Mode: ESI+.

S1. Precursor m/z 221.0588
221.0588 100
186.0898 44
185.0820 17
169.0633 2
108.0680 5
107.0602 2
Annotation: C10H10ClN4+; most likely C10H9ClN4 as [M+H]+. No structure assigned. It comes off at 8.1 min.
Chance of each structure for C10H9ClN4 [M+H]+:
- 4-N-(6-chloropyridazin-3-yl)benzene-1,4-diamine, Nc1ccc(Nc2ccc(Cl)nn2)cc1 (0.15)
- 4-N-(5-chloropyrimidin-2-yl)benzene-1,4-diamine, Nc1ccc(Nc2ncc(Cl)cn2)cc1 (0.04)
- Nc1ccc(Nc2nccc(Cl)n2)cc1 (in silico) (0.03)
- none of these (0.78)
Annotated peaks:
- 108.0680 = C6H8N2+•
- 185.0820 = C10H9N4+ loss of HCl
- 186.0898 = C10H10N4+•
- 221.0588 = precursor

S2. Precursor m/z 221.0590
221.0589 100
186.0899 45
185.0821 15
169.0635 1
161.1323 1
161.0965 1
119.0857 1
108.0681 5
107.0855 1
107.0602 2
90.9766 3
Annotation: C10H10ClN4+; most likely C10H9ClN4 as [M+H]+. No structure assigned. It comes off at 8.2 min.
Chance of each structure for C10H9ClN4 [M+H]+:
- 4-N-(6-chloropyridazin-3-yl)benzene-1,4-diamine, Nc1ccc(Nc2ccc(Cl)nn2)cc1 (0.15)
- 4-N-(5-chloropyrimidin-2-yl)benzene-1,4-diamine, Nc1ccc(Nc2ncc(Cl)cn2)cc1 (0.04)
- Nc1ccc(Nc2nccc(Cl)n2)cc1 (in silico) (0.03)
- none of these (0.78)
Annotated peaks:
- 108.0681 = C6H8N2+•
- 185.0821 = C10H9N4+ loss of HCl
- 186.0899 = C10H10N4+•
- 221.0589 = precursor

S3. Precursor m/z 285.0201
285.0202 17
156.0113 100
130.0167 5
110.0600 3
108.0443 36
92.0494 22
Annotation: [M+H]+ of Sulfachloropyridazine (C10H9ClN4O2S); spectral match. c1cc(N)ccc1S(=O)(=O)Nc1ccc(Cl)nn1. Class: Benzenoids / Benzene and substituted derivatives. It comes off at 8.1 min.
Annotated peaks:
- 92.0494 = C6H6N+ (*c1ccc(N)cc1)
- 108.0443 = C6H6NO+
- 110.0600 = C6H8NO+
- 130.0167 = C4H5ClN3+ (*Nc1ccc(Cl)nn1)
- 156.0113 = C6H6NO2S+ (*S(=O)(=O)c1ccc(N)cc1)
- 285.0202 = precursor

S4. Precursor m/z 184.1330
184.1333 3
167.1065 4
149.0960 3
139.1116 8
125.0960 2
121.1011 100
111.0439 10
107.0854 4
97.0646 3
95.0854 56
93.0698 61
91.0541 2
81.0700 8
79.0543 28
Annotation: Ion formula C10H18NO2+; adduct and structure open. It comes off at 8.1 min.
Annotated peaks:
- 79.0543 = C6H7+
- 81.0700 = C6H9+
- 93.0698 = C7H9+ loss of C3H9NO2
- 95.0854 = C7H11+ loss of C3H7NO2
- 107.0854 = C8H11+ loss of C2H7NO2
- 111.0439 = C6H7O2+ loss of C4H11N
- 121.1011 = C9H13+ loss of CH5NO2
- 139.1116 = C9H15O+ loss of CH3NO
- 184.1333 = precursor

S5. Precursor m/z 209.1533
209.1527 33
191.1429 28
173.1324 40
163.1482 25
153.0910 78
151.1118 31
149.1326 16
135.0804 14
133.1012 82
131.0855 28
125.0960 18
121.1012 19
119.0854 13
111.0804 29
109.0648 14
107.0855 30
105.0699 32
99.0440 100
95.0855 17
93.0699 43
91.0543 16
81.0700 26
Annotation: Ion formula C13H21O2+; adduct and structure open. It comes off at 8.0 min.
Annotated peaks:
- 81.0700 = C6H9+
- 91.0543 = C7H7+
- 93.0699 = C7H9+
- 95.0855 = C7H11+
- 99.0440 = C5H7O2+
- 105.0699 = C8H9+
- 107.0855 = C8H11+
- 109.0648 = C7H9O+
- 111.0804 = C7H11O+ loss of C6H10O
- 119.0854 = C9H11+ loss of C4H10O2
- 121.1012 = C9H13+ loss of C4H8O2
- 125.0960 = C8H13O+ loss of C5H8O
- 131.0855 = C10H11+ loss of C3H10O2
- 133.1012 = C10H13+ loss of C3H8O2
- 135.0804 = C9H11O+ loss of C4H10O
- 149.1326 = C11H17+ loss of C2H4O2
- 151.1118 = C10H15O+ loss of C3H6O
- 153.0910 = C9H13O2+ loss of C4H8
- 163.1482 = C12H19+ loss of CH2O2
- 173.1324 = C13H17+ loss of 2 H2O
- 191.1429 = C13H19O+ loss of H2O
- 209.1527 = precursor

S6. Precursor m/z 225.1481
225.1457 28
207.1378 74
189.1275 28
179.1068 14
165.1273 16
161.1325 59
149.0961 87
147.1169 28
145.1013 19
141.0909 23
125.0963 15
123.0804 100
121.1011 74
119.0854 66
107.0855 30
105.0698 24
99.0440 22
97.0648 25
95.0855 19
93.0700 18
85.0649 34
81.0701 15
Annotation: C13H21O3+; most likely C13H20O3 as [M+H]+. No structure assigned. It comes off at 7.7 min.
Annotated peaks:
- 81.0701 = C6H9+
- 85.0649 = C5H9O+
- 93.0700 = C7H9+
- 95.0855 = C7H11+
- 97.0648 = C6H9O+
- 99.0440 = C5H7O2+
- 105.0698 = C8H9+
- 107.0855 = C8H11+
- 119.0854 = C9H11+
- 121.1011 = C9H13+
- 123.0804 = C8H11O+
- 125.0963 = C8H13O+
- 141.0909 = C8H13O2+ loss of C5H8O
- 145.1013 = C11H13+ loss of C2H8O3
- 147.1169 = C11H15+ loss of C2H6O3
- 149.0961 = C10H13O+ loss of C3H8O2
- 161.1325 = C12H17+ loss of CH2O2 + H2O
- 165.1273 = C11H17O+ loss of C2H4O2
- 179.1068 = C11H15O2+ loss of C2H6O
- 189.1275 = C13H17O+ loss of 2 H2O
- 207.1378 = C13H19O2+ loss of H2O

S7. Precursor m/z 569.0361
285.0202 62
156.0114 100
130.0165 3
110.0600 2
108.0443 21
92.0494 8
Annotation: Ion formula C20H19Cl2N8O4S2+; adduct and structure open. It comes off at 8.1 min.
Annotated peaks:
- 92.0494 = C6H6N+
- 108.0443 = C6H6NO+

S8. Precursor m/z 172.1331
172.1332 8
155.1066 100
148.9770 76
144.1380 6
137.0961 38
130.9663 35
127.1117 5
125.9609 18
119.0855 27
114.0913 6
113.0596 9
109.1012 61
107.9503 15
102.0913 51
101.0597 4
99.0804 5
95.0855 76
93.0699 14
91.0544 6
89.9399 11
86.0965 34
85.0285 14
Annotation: Ion formula C9H18NO2+; adduct and structure open. It comes off at 8.0 min.
Annotated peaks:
- 85.0285 = C4H5O2+ loss of C5H13N
- 91.0544 = C7H7+ loss of C2H11NO2
- 93.0699 = C7H9+ loss of C2H9NO2
- 95.0855 = C7H11+ loss of C2H7NO2
- 99.0804 = C6H11O+ loss of C3H7NO
- 101.0597 = C5H9O2+ loss of C4H9N
- 109.1012 = C8H13+ loss of CH5NO2
- 113.0596 = C6H9O2+ loss of C3H9N
- 119.0855 = C9H11+ loss of 2 H2O + NH3
- 127.1117 = C8H15O+ loss of CH3NO
- 137.0961 = C9H13O+ loss of H2O + NH3
- 155.1066 = C9H15O2+ loss of NH3
- 172.1332 = precursor

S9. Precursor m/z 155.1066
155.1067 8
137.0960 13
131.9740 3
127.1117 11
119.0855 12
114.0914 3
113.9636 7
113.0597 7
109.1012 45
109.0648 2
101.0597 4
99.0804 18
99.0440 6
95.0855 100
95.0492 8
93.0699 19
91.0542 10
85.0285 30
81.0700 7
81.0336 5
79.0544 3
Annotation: Ion formula C9H15O2+; adduct and structure open. It comes off at 7.9 min.
Annotated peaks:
- 81.0336 = C5H5O+ loss of C4H10O
- 81.0700 = C6H9+ loss of C3H6O2
- 85.0285 = C4H5O2+ loss of C5H10
- 91.0542 = C7H7+ loss of C2H8O2
- 93.0699 = C7H9+ loss of C2H6O2
- 95.0492 = C6H7O+ loss of C3H8O
- 95.0855 = C7H11+ loss of C2H4O2
- 99.0440 = C5H7O2+ loss of C4H8
- 99.0804 = C6H11O+ loss of C3H4O
- 109.1012 = C8H13+ loss of CH2O2
- 113.0597 = C6H9O2+ loss of C3H6
- 119.0855 = C9H11+ loss of 2 H2O
- 127.1117 = C8H15O+ loss of CO
- 137.0960 = C9H13O+ loss of H2O
- 155.1067 = precursor

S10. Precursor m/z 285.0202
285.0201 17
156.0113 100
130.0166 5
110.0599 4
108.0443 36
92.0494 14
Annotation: Neutral formula C10H9ClN4O2S ([M+H]+); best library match Sulfachloropyridazine, SMILES Clc1ccc(NS(=O)(=O)c2ccc(N)cc2)nn1. It comes off at 8.2 min.
Annotated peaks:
- 92.0494 = C6H6N+ (*c1ccc(N)cc1)
- 108.0443 = C6H6NO+
- 110.0599 = C6H8NO+
- 130.0166 = C4H5ClN3+ (*Nc1ccc(Cl)nn1)
- 156.0113 = C6H6NO2S+ (*S(=O)(=O)c1ccc(N)cc1)
- 285.0201 = precursor

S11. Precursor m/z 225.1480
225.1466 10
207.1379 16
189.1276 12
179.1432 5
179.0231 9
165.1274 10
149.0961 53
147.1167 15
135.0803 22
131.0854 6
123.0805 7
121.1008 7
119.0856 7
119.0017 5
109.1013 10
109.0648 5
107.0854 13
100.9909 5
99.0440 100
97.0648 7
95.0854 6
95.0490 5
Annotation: C13H21O3+; most likely C13H20O3 as [M+H]+. No structure assigned. It comes off at 8.3 min.
Annotated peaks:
- 95.0490 = C6H7O+
- 95.0854 = C7H11+
- 97.0648 = C6H9O+
- 99.0440 = C5H7O2+
- 107.0854 = C8H11+
- 109.0648 = C7H9O+
- 109.1013 = C8H13+
- 119.0856 = C9H11+
- 121.1008 = C9H13+
- 123.0805 = C8H11O+
- 131.0854 = C10H11+ loss of C3H10O3
- 135.0803 = C9H11O+ loss of C4H10O2
- 147.1167 = C11H15+ loss of C2H6O3
- 149.0961 = C10H13O+ loss of C3H8O2
- 165.1274 = C11H17O+ loss of C2H4O2
- 179.1432 = C12H19O+ loss of CH2O2
- 189.1276 = C13H17O+ loss of 2 H2O
- 207.1379 = C13H19O2+ loss of H2O
- 225.1466 = precursor

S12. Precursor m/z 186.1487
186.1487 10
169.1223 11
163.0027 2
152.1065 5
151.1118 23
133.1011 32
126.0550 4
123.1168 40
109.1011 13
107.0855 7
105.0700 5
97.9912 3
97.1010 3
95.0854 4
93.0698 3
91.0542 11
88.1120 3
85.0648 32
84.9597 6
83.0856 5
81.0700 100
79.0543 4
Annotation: Ion formula C10H20NO2+; adduct and structure open. Possibly formed in the source. It comes off at 8.0 min.
Annotated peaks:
- 79.0543 = C6H7+
- 81.0700 = C6H9+
- 83.0856 = C6H11+
- 85.0648 = C5H9O+
- 91.0542 = C7H7+ loss of C3H13NO2
- 95.0854 = C7H11+ loss of C3H9NO2
- 105.0700 = C8H9+ loss of C2H11NO2
- 107.0855 = C8H11+ loss of C2H9NO2
- 109.1011 = C8H13+ loss of C2H7NO2
- 123.1168 = C9H15+ loss of CH5NO2
- 133.1011 = C10H13+ loss of 2 H2O + NH3
- 151.1118 = C10H15O+ loss of H2O + NH3
- 152.1065 = C9H14NO+ loss of CH6O
- 169.1223 = C10H17O2+ loss of NH3
- 186.1487 = precursor

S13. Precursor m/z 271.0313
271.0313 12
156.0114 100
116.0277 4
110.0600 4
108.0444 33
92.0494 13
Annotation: Level 2: sulfamethizole | C9H10N4O2S2 | [M+H]+ | Cc1nnc(NS(=O)(=O)c2ccc(N)cc2)s1. Compound class: Benzenoids > Benzene and substituted derivatives. It comes off at 7.8 min.
Annotated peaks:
- 92.0494 = C6H6N+ (*c1ccc(N)cc1)
- 108.0444 = C6H6NO+
- 110.0600 = C6H8NO+
- 116.0277 = C3H6N3S+
- 156.0114 = C6H6NO2S+ (*S(=O)(=O)c1ccc(N)cc1)
- 271.0313 = precursor

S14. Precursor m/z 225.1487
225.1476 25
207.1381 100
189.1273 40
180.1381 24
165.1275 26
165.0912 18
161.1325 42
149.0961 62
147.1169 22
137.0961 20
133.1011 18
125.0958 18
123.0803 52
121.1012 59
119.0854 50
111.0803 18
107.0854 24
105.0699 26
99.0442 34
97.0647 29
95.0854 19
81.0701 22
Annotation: Tentative composition C13H21O3+. It comes off at 7.8 min.
Annotated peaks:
- 81.0701 = C6H9+
- 95.0854 = C7H11+
- 97.0647 = C6H9O+
- 99.0442 = C5H7O2+
- 105.0699 = C8H9+
- 107.0854 = C8H11+
- 111.0803 = C7H11O+
- 119.0854 = C9H11+
- 121.1012 = C9H13+
- 123.0803 = C8H11O+
- 125.0958 = C8H13O+
- 133.1011 = C10H13+ loss of C3H8O3
- 137.0961 = C9H13O+ loss of C4H8O2
- 147.1169 = C11H15+ loss of C2H6O3
- 149.0961 = C10H13O+ loss of C3H8O2
- 161.1325 = C12H17+ loss of CH2O2 + H2O
- 165.0912 = C10H13O2+ loss of C3H8O
- 165.1275 = C11H17O+ loss of C2H4O2
- 189.1273 = C13H17O+ loss of 2 H2O
- 207.1381 = C13H19O2+ loss of H2O
- 225.1476 = precursor

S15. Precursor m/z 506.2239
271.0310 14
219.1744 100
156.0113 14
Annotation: Not annotated. It comes off at 7.7 min.

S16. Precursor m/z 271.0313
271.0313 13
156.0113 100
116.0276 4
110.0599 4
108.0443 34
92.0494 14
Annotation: Neutral formula C9H10N4O2S2 ([M+H]+); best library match sulfamethizole, SMILES n1nc(C)sc1NS(=O)(=O)c1ccc(N)cc1. Class: Benzene and substituted derivatives. It comes off at 7.7 min.
Annotated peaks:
- 92.0494 = C6H6N+ (*c1ccc(N)cc1)
- 108.0443 = C6H6NO+
- 110.0599 = C6H8NO+
- 116.0276 = C3H6N3S+
- 156.0113 = C6H6NO2S+ (*S(=O)(=O)c1ccc(N)cc1)
- 271.0313 = precursor

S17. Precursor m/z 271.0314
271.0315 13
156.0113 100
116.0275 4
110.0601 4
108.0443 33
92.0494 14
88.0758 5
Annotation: [M+H]+, C9H10N4O2S2, Cc1nnc(NS(=O)(=O)c2ccc(N)cc2)s1, sulfamethizole [level 2]. Belongs to Benzenoids / Benzene and substituted derivatives. It comes off at 8.0 min.
Annotated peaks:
- 92.0494 = C6H6N+ (*c1ccc(N)cc1)
- 108.0443 = C6H6NO+
- 110.0601 = C6H8NO+
- 116.0275 = C3H6N3S+
- 156.0113 = C6H6NO2S+ (*S(=O)(=O)c1ccc(N)cc1)
- 271.0315 = precursor

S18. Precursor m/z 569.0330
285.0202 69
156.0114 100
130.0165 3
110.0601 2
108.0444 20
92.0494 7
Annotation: Ion formula C20H19Cl2N8O4S2+; adduct and structure open. Likely class: Benzene and substituted derivatives. It comes off at 8.1 min.
Annotated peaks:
- 92.0494 = C6H6N+
- 108.0444 = C6H6NO+

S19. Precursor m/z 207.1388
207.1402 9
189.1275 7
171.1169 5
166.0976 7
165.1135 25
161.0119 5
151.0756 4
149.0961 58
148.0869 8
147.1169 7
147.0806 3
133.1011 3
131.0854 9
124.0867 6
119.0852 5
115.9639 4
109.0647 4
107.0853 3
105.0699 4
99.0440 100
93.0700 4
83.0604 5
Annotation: Ion formula C13H19O2+; adduct and structure open. It comes off at 8.3 min.
Annotated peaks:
- 99.0440 = C5H7O2+
- 109.0647 = C7H9O+ loss of C6H10O
- 119.0852 = C9H11+ loss of C4H8O2
- 131.0854 = C10H11+ loss of C3H8O2
- 147.1169 = C11H15+ loss of C2H4O2
- 149.0961 = C10H13O+ loss of C3H6O
- 151.0756 = C9H11O2+ loss of C4H8
- 171.1169 = C13H15+ loss of 2 H2O
- 189.1275 = C13H17O+ loss of H2O
- 207.1402 = precursor

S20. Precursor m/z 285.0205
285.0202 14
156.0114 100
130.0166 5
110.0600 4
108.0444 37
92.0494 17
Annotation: [M+H]+, C10H9ClN4O2S, Nc1ccc(S(=O)(=O)Nc2ccc(Cl)nn2)cc1, Sulfachloropyridazine [level 2]. It comes off at 8.0 min.
Annotated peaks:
- 92.0494 = C6H6N+ (*c1ccc(N)cc1)
- 108.0444 = C6H6NO+
- 110.0600 = C6H8NO+
- 130.0166 = C4H5ClN3+ (*Nc1ccc(Cl)nn1)
- 156.0114 = C6H6NO2S+ (*S(=O)(=O)c1ccc(N)cc1)
- 285.0202 = precursor
